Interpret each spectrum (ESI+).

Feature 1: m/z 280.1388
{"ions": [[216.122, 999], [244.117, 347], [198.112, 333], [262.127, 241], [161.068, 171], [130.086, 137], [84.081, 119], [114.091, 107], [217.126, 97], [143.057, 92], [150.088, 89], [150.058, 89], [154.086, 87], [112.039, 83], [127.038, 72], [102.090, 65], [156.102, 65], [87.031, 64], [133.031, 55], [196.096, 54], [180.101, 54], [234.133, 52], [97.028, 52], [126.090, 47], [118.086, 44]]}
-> Fragment formulas: 244.117 C11H18NO5+, 216.122 C10H18NO4+, 198.112 C10H16NO3+. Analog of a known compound (CC(C)(C)C(N)C(=O)OCC(=O)C(O)C(O)C(O)CO); mass difference -14.0157, -CH2. Formula C11H21NO7, [M+H]+. The formula is firmer than the structure. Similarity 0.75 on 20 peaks. tR 19 s.

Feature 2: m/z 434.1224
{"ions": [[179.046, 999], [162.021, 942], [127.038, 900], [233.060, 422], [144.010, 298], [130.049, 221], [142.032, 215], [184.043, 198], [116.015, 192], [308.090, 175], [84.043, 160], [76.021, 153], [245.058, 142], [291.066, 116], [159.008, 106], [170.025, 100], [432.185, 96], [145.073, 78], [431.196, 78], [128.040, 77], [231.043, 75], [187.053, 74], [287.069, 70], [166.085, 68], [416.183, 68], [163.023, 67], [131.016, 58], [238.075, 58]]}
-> Fragments: 162.021 C5H8NO3S+, 144.010 C5H6NO2S+, 142.032 C6H8NOS+, 130.049 C5H8NO3+, 127.038 C6H7O3+, 116.015 C4H6NOS+. C16H24N3O9S+; most likely C16H23N3O9S as [M+H]+. No structure assigned. tR 33 s.

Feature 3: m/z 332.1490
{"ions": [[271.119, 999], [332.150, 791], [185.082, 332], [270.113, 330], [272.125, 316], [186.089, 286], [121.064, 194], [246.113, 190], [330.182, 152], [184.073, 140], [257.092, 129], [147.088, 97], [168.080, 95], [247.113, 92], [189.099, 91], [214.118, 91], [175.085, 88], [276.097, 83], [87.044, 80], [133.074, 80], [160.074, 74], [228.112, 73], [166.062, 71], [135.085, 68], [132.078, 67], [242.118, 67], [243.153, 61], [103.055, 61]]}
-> Peaks explained: 186.089 C12H12NO+, 121.064 C8H9O+. Composition C18H22NO5+; not identified further. tR 37 s.

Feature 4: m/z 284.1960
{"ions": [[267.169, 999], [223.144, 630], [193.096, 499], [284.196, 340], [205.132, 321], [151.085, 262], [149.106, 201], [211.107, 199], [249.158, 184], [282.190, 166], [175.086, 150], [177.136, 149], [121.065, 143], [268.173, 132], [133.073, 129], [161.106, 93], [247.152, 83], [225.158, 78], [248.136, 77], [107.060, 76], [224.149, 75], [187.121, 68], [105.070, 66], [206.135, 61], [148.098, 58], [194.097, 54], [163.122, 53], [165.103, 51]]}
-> Assigned ions: 267.169 C14H23N2O3+, 223.144 C12H19N2O2+, 205.132 C12H17N2O+, 151.085 C8H11N2O+. Best ion formula, uncertain: C14H26N3O3+. tR 48 s.

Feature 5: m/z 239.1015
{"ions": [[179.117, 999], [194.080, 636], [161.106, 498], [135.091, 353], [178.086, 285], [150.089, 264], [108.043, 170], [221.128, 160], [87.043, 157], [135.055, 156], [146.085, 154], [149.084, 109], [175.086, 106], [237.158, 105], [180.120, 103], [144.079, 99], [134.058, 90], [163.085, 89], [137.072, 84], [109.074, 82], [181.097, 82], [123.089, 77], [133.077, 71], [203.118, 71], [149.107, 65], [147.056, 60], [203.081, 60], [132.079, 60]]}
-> Assigned ions: 194.080 C10H12NO3+, 161.106 C10H13N2+. C11H15N2O4+; most likely C11H14N2O4 as [M+H]+. No structure assigned. tR 48 s.

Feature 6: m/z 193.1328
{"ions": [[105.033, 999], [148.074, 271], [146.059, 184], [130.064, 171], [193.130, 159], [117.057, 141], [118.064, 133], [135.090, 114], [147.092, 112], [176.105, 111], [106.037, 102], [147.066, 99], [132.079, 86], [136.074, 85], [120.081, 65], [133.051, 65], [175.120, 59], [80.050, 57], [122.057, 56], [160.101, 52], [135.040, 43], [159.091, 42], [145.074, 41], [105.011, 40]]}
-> Fragment formulas: 148.074 C9H10NO+, 130.064 C9H8N+, 118.064 C8H8N+, 105.033 C7H5O+. Composition C11H17N2O+; not identified further. tR 50 s.

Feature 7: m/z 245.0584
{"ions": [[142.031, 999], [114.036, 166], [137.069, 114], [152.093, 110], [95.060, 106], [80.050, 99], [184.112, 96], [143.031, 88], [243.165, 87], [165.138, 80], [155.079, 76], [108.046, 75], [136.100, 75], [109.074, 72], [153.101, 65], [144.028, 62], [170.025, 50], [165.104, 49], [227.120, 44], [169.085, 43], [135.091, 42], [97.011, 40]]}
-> Fragments: 142.031 C6H8NOS+, 114.036 C5H8NS+. C9H13N2O4S+; most likely C9H12N2O4S as [M+H]+. No structure assigned. tR 56 s.

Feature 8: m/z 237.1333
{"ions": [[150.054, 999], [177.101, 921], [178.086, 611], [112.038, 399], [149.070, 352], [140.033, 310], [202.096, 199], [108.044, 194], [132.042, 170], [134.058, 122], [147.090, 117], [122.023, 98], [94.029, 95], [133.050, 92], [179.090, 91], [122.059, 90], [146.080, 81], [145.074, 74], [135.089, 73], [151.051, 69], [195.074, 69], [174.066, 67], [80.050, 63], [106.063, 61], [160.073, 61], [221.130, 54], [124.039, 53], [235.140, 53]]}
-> Peaks explained: 177.101 C10H13N2O+, 150.054 C8H8NO2+. Precursor ion composition C11H17N4O2+; no structure assigned. tR 89 s.

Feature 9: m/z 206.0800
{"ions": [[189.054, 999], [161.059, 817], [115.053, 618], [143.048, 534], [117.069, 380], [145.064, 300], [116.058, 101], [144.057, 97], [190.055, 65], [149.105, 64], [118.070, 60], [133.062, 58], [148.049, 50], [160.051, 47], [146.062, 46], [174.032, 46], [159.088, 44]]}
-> Fragment formulas: 189.054 C11H9O3+, 161.059 C10H9O2+, 143.048 C10H7O+, 115.053 C9H7+. Composition C11H12NO3+; not identified further. tR 91 s.

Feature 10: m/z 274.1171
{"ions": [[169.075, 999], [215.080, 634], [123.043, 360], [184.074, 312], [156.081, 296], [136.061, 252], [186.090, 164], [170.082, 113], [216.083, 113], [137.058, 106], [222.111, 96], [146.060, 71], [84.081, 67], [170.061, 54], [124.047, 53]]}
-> Peaks explained: 215.080 C12H11N2O2+, 184.074 C12H10NO+, 169.075 C11H9N2+, 123.043 C7H7O2+. Formula only (level 4): C14H15N3O3, [M+H]+. tR 99 s.

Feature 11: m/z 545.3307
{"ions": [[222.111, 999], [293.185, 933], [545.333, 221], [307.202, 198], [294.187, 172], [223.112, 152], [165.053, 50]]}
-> Assigned ions: 222.111 C12H16NO3+, 165.053 C9H9O3+. C29H45N4O6+; most likely C29H44N4O6 as [M+H]+. No structure assigned. Class: Phenols. tR 102 s.

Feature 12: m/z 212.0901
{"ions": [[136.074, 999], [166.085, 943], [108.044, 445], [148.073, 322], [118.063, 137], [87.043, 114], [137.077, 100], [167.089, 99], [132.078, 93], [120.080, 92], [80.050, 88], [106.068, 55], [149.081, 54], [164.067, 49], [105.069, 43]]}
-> Peaks explained: 166.085 C9H12NO2+, 136.074 C8H10NO+, 120.080 C8H10N+, 118.063 C8H8N+, 108.044 C6H6NO+, 87.043 C4H7O2+. C10H14NO4+; most likely C10H13NO4 as [M+H]+. No structure assigned. tR 137 s.
Possible structures for C10H13NO4 [M+H]+ (probability): 4-[2-formyl-5-(hydroxymethyl)pyrrol-1-yl]butanoic acid, O=Cc1ccc(CO)n1CCCC(=O)O, p=33%; 2-[2-formyl-5-(hydroxymethyl)pyrrol-1-yl]butanoic acid, CCC(C(=O)O)n1c(C=O)ccc1CO, p=4%; something else, p=63%

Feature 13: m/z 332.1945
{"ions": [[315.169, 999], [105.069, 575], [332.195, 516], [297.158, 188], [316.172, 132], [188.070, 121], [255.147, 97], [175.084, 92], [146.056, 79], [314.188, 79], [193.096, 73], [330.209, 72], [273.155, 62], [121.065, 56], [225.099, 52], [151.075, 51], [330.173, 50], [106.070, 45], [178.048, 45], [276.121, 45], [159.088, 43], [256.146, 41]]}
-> Fragments: 315.169 C18H23N2O3+, 297.158 C18H21N2O2+, 105.069 C8H9+. Composition C18H26N3O3+; not identified further. tR 143 s.

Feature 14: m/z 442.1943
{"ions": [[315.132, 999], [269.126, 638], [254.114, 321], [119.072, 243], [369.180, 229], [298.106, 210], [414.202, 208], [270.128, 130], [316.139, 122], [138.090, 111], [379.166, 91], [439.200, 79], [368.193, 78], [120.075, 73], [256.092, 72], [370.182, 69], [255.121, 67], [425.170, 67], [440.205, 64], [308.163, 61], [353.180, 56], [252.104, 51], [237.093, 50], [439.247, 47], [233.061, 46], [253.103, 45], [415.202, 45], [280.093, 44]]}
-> Peaks explained: 414.202 C22H28N3O5+, 369.180 C21H25N2O4+, 315.132 C17H19N2O4+, 298.106 C17H16NO4+, 269.126 C16H17N2O2+, 254.114 C16H16NO2+. C23H28N3O6+; most likely C23H27N3O6 as [M+H]+. No structure assigned. tR 151 s.
Possible structures for C23H27N3O6 [M+H]+ (probability): CC(C)C1NC(=O)C(N)Cc2ccc(O)c(c2)Oc2ccc(cc2)CC(C(=O)O)NC1=O (in silico), p=17%; something else, p=83%

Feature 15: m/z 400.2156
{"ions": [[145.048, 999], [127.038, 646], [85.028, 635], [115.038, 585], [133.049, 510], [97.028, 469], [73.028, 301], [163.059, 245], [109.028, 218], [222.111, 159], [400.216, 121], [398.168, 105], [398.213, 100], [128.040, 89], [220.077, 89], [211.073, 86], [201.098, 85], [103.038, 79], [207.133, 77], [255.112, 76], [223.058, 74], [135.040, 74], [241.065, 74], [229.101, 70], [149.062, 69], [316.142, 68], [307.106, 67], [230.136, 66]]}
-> Main product ions: 145.048 C6H9O4+, 127.038 C6H7O3+, 85.028 C4H5O2+. C16H34NO10+; most likely C16H30O10 as [M+NH4]+. No structure assigned. Class: Fatty Acyls. tR 165 s.
Possible structures for C16H30O10 [M+NH4]+ (probability): CC(C)CCOC1OC(COC2OCC(O)C(O)C2O)C(O)C(O)C1O, p=13%; CCCCCOC1OC(COC2OCC(O)C(O)C2O)C(O)C(O)C1O (in silico), p=7%; something else, p=80%

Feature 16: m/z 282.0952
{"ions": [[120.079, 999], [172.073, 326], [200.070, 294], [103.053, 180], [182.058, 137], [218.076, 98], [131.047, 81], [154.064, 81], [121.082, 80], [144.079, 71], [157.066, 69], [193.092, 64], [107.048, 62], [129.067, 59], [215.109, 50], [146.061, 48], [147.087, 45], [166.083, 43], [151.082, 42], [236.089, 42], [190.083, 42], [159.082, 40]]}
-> Main product ions: 172.073 C11H10NO+, 120.079 C8H10N+. C13H16NO6+; most likely C13H15NO6 as [M+H]+. No structure assigned. tR 175 s.
Possible structures for C13H15NO6 [M+H]+ (probability): O=C(O)CC(O)C(=O)NC(Cc1ccccc1)C(=O)O (in silico), p=13%; O=C(CC(O)C(=O)O)NC(Cc1ccccc1)C(=O)O (in silico), p=7%; something else, p=80%

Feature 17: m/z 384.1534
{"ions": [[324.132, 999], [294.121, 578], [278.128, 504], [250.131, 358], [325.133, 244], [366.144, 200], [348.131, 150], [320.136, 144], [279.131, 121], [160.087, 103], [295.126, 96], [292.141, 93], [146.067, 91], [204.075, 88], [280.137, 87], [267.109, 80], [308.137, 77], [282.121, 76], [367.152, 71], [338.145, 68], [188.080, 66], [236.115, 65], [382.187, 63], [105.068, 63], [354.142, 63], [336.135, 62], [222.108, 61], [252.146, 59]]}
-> Fragment formulas: 324.132 C18H18N3O3+, 294.121 C17H16N3O2+. Best ion formula, uncertain: C20H22N3O5+. tR 178 s.

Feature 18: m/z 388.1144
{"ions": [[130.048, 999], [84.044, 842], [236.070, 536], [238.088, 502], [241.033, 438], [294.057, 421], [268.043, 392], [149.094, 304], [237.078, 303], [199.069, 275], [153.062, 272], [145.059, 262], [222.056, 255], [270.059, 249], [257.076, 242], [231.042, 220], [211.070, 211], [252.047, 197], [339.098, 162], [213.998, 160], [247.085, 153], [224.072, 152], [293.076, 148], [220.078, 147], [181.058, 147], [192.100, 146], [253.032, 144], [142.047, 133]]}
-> No confident match or formula. tR 191 s.

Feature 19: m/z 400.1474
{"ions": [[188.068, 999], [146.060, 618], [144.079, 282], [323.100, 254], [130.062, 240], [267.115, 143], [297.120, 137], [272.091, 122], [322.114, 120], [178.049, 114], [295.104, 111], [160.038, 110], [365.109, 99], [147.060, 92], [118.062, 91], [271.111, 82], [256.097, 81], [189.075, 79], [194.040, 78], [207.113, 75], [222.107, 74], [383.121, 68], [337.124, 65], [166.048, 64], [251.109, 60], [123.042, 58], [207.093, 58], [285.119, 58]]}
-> Main product ions: 323.100 C18H15N2O4+, 297.120 C17H17N2O3+, 272.091 C15H14NO4+, 188.068 C11H10NO2+, 146.060 C9H8NO+, 144.079 C10H10N+. C20H22N3O6+; most likely C20H21N3O6 as [M+H]+. No structure assigned. tR 200 s.

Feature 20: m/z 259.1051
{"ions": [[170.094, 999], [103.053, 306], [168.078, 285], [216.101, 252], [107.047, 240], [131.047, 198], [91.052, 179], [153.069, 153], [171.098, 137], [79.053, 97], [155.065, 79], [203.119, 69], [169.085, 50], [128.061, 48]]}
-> Main product ions: 170.094 C12H12N+, 103.053 C8H7+. C14H15N2O3+; most likely C14H14N2O3 as [M+H]+. No structure assigned. tR 211 s.
Possible structures for C14H14N2O3 [M+H]+ (probability): NC(=O)c1cccn1C(Cc1ccccc1)C(=O)O (in silico), p=9%; NC(=O)c1ccn(C(Cc2ccccc2)C(=O)O)c1 (in silico), p=8%; something else, p=83%

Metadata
Organism: Solanum tuberosum
Acquired on: maXis
Preparation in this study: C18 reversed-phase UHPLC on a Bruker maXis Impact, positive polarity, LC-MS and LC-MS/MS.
This injection: method: C18 RP-UHPLC, positive mode, maXis Impact
Study: Food potato 2018
Repository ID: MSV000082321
